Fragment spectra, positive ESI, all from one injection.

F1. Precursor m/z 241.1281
95.0593:147[C5H7N2+ (piece *Cc1cncn1C)] 96.0673:320 97.0749:98[C5H9N2+ (piece *Cc1cncn1C)] 109.0746:999[C6H9N2+] 124.0854:724[C6H10N3+] 125.0693:66[C6H9N2O+] 126.1013:403[C6H12N3+] 135.0530:105[C7H7N2O+] 153.0635:364[C7H9N2O2+ (piece *C(Cc1cncn1C)C(=O)O)] 170.0908:580[C7H12N3O2+] 178.0965:60 180.1097:60[C9H14N3O+] 224.1011:65[C10H14N3O3+] 241.1293:124[C10H17N4O3+ precursor]
Call: Neutral formula C10H16N4O3 ([M+H]+); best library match Anserine, SMILES Cn1cncc1CC(N=C(O)CCN)C(=O)O. Belongs to Peptidomimetics. tR 14 s.

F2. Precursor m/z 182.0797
91.0534:999[C7H7+ benzyl/tropylium] 92.0572:69 95.0483:418[C6H7O+ (piece *c1ccc(O)cc1)] 105.0439:35 107.0478:227[C7H7O+ hydroxybenzyl] 109.0635:51[C7H9O+ (piece *Cc1ccc(O)cc1)] 118.0637:78[C8H8N+] 119.0477:688[C8H7O+] 120.0519:68 123.0429:501[C7H7O2+] 124.0460:37 136.0740:776[C8H10NO+ tyrosine immonium] 137.0769:67 147.0415:95[C9H7O2+]
Call: C9H11NO3, seen as [M+H]+. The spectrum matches Tyrosine, NC(Cc1ccc(O)cc1)C(=O)O (MSI level 2). Compound class: Organic acids and derivatives / Carboxylic acids and derivatives. tR 20 s.

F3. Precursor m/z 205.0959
115.0528:208[C9H7+] 117.0572:151 118.0636:993[C8H8N+ (piece *c1c[nH]c2ccccc12)] 119.0669:75 130.0635:212[C9H8N+ indolylmethyl (quinolinium)] 132.0793:330[C9H10N+ (piece *Cc1c[nH]c2ccccc12)] 142.0635:264[C10H8N+] 143.0711:555 144.0786:489[C10H10N+] 146.0585:999[C9H8NO+] 147.0616:84 159.0901:171[C10H11N2+ tryptophan immonium] 170.0584:194[C11H8NO+] 188.0691:140[C11H10NO2+]
Call: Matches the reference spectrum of Tryptophan. Formula C11H12N2O2, ion [M+H]+, structure NC(Cc1c[nH]c2ccccc12)C(=O)O. Belongs to Indoles and derivatives. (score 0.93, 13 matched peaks). tR 54 s.

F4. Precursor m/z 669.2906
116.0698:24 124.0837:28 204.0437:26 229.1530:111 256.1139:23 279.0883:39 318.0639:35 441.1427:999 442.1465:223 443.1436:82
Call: No annotation. tR 61 s.

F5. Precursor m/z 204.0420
68.0495:19 78.0354:19 81.0444:148[C4H5N2+] 95.0595:429[C5H7N2+] 105.0424:34[C6H5N2+] 107.0564:92 122.0701:490[C6H8N3+] 123.0723:36 124.0847:45[C6H10N3+] 125.0702:204[C6H9N2O+] 126.0729:23 186.0320:344[C6H8N3O2S+] 187.0344:25 204.0423:999[C6H10N3O3S+ precursor]
Call: Ion C6H10N3O3S+, likely [M+H]+ of C6H9N3O3S; structure open. Estimated probability 0.90. tR 175 s.

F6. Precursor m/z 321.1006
93.0324:83 108.0431:276 122.0702:82[C6H8N3+ (piece *Nc1nc(C)cc(C)n1)] 123.0777:215 124.0854:680[C6H10N3+ (piece *Nc1nc(C)cc(C)n1)] 134.0586:999[C8H8NO+ (piece *c1ccc(NC(C)=O)cc1)] 136.0746:80[C8H10NO+ (piece *c1ccc(NC(C)=O)cc1)] 162.0646:89[C8H8N3O+] 186.0316:210[C6H8N3O2S+ (piece *S(=O)(=O)Nc1nc(C)cc(C)n1)] 198.0202:384[C8H8NO3S+ (piece *S(=O)(=O)c1ccc(NC(C)=O)cc1)] 204.0427:616[C6H10N3O3S+] 213.1121:97[C12H13N4+] 255.1227:455[C14H15N4O+] 321.1008:743[C14H17N4O3S+ precursor]
Call: C14H16N4O3S, seen as [M+H]+. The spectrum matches N4-Acetylsulfamethazine, CC(=O)Nc1ccc(S(=O)(=O)Nc2nc(C)cc(C)n2)cc1 (MSI level 2). Class: Benzene and substituted derivatives. tR 205 s.

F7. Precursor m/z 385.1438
124.0856:66[C6H10N3+] 186.0316:54 186.1010:21 198.1012:999 199.1054:164 200.1166:223[C12H14N3+] 201.1198:26 204.0422:152 214.0961:682[C12H12N3O+] 215.0991:89 262.0634:51 319.1658:63[C18H19N6+] 385.1436:130[C18H21N6O2S+ precursor]
Call: Ion C18H21N6O2S+, likely [M+H]+ of C18H20N6O2S; structure open. Likely class: Benzene and substituted derivatives. Estimated probability 0.97. tR 296 s.
Possible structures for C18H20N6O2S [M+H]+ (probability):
- Cc1cc(C)nc(Nc2ccc(S(=O)(=O)Nc3nc(C)cc(C)n3)cc2)n1 (in silico): 0.23
- something else: 0.77

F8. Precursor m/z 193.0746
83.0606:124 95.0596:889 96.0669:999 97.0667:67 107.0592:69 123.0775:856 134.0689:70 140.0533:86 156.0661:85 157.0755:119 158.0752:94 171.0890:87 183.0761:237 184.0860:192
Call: Unknown. tR 298 s.

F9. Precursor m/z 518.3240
86.0957:41[C5H12N+] 104.1061:188[C5H14NO+] 124.9980:70[C2H6O4P+] 184.0720:999 185.0757:62 258.1086:27 335.2560:25 500.3130:39 518.3228:162[C26H49NO7P+ precursor]
Call: Lipid: LPC 18:3 (C26H48NO7P, [M+H]+). tR 391 s.

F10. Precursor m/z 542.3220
86.0965:32 104.1063:220[C5H14NO+] 146.9801:169[C2H5NaO4P+] 184.0717:150 337.2739:114 338.2788:28 439.2195:31 483.2476:999[C23H41NaO7P+] 484.2509:273 485.2539:45 542.3217:161[C26H50NNaO7P+ precursor]
Call: Ion C26H50NNaO7P+, likely [M+Na]+ of C26H50NO7P; structure open. Likely class: Glycerophospholipids. Estimated probability 0.99. tR 409 s.

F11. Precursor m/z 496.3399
86.0957:43[C5H12N+] 104.1060:210[C5H14NO+] 124.9982:76[C2H6O4P+] 184.0719:999 185.0752:64 258.1087:27 313.2726:51[C19H37O3+] 478.3289:45[C24H49NO6P+] 496.3393:179[C24H51NO7P+ precursor]
Call: lysophosphatidylcholine; LPC 16:0; C24H50NO7P; [M+H]+. Branching and the place of the chain on the backbone are not determined. tR 422 s.

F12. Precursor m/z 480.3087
109.0997:53[C8H13+] 121.0991:62[C9H13+] 123.0769:70 135.1154:88[C10H15+] 148.9962:42 149.1302:70[C11H17+] 204.0865:92 278.0829:271 308.2961:75 309.0468:52 310.0526:91 335.2578:106[C21H35O3+] 339.2883:999[C21H39O3+] 340.2918:304
Call: Fragments are those of a lysophosphatidylethanolamine. Mass fits LPE 18:1, C23H46NO7P, as [M+H]+. tR 422 s.

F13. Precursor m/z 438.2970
155.0086:41[C3H8O5P+] 266.2828:999[C18H36N+] 267.2873:182 284.2943:205[C18H38NO+] 285.2942:36 364.2599:71[C18H39NO4P+] 365.2598:21 420.2886:38 438.2976:99[C21H45NO6P+ precursor]
Call: C21H44NO6P, seen as [M+H]+: LPE O-16:1. (ether lysophosphatidylethanolamine). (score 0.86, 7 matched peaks). tR 429 s.

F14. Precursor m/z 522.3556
86.0957:38 104.1059:205[C5H14NO+] 124.9984:63[C2H6O4P+] 184.0718:999[C5H15NO4P+] 185.0747:59 258.1086:29 339.2879:42[C21H39O3+] 504.3448:42[C26H51NO6P+] 522.3552:206[C26H53NO7P+ precursor]
Call: [M+H]+ of LPC 18:1, C26H52NO7P (rule-based lipid annotation). tR 431 s.

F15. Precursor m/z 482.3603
86.0957:137[C5H12N+] 104.1059:650[C5H14NO+] 105.1092:43 124.9983:376[C2H6O4P+] 166.0609:63[C5H13NO3P+] 181.0243:210 184.0717:999[C5H15NO4P+] 185.0744:53 240.0976:225 480.3446:820 482.3596:298[C24H53NO6P+ precursor]
Call: Tentative: LPC O-16:0 (C24H52NO6P, [M+H]+). Class: ether lysophosphatidylcholine. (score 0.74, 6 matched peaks). tR 432 s.

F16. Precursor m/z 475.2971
147.1164:31 251.0452:957 252.0476:126 269.0551:24 307.1082:999[C16H20O4P+] 308.1113:165 363.1713:825[C20H28O4P+] 364.1741:202 419.2356:79
Call: Ion C28H44O4P+, likely [M+H]+ of C28H43O4P; structure open. Likely class: Organic phosphoric acids and derivatives. Estimated probability 0.90. tR 490 s.
Possible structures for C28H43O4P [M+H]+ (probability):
- bis(2,4-ditert-butylphenyl) hydrogen phosphate, CC(C)(C)c1ccc(OP(=O)(O)Oc2ccc(C(C)(C)C)cc2C(C)(C)C)c(C(C)(C)C)c1: 0.30
- bis(2,6-ditert-butylphenyl) hydrogen phosphate, CC(C)(C)c1cccc(C(C)(C)C)c1OP(=O)(O)Oc1c(C(C)(C)C)cccc1C(C)(C)C: 0.07
- CC(C)(C)CC(C)(C)c1ccc(OP(=O)(O)Oc2ccc(C(C)(C)CC(C)(C)C)cc2)cc1: 0.04
- bis(3,5-ditert-butylphenyl) hydrogen phosphate, CC(C)(C)c1cc(OP(=O)(O)Oc2cc(C(C)(C)C)cc(C(C)(C)C)c2)cc(C(C)(C)C)c1: 0.03
- something else: 0.56

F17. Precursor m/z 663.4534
383.1392:61[C22H24O4P+] 384.1443:27 439.2031:398[C26H32O4P+] 440.2048:111 495.2663:999[C30H40O4P+] 496.2691:289 497.2712:47 551.3295:759[C34H48O4P+] 552.3315:254 553.3335:64 607.3915:432[C38H56O4P+] 608.3951:211 609.3979:34 663.4581:188
Call: [M+H]+, C42H63O4P, CC(C)(C)c1ccc(OP(=O)(Oc2ccc(C(C)(C)C)cc2C(C)(C)C)Oc2ccc(C(C)(C)C)cc2C(C)(C)C)c(C(C)(C)C)c1, Tris(2,4-di-tert-butylphenyl)phosphate [level 2]. Class: Organic acids and derivatives > Organic phosphoric acids and derivatives. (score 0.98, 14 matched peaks). tR 708 s.

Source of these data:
Mass spectrometer: maXis
Method: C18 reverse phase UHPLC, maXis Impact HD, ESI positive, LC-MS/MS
Run type: blank
Dataset: GFOP - Food - Italy - Italy plate1
Tags: food, Italy
Repository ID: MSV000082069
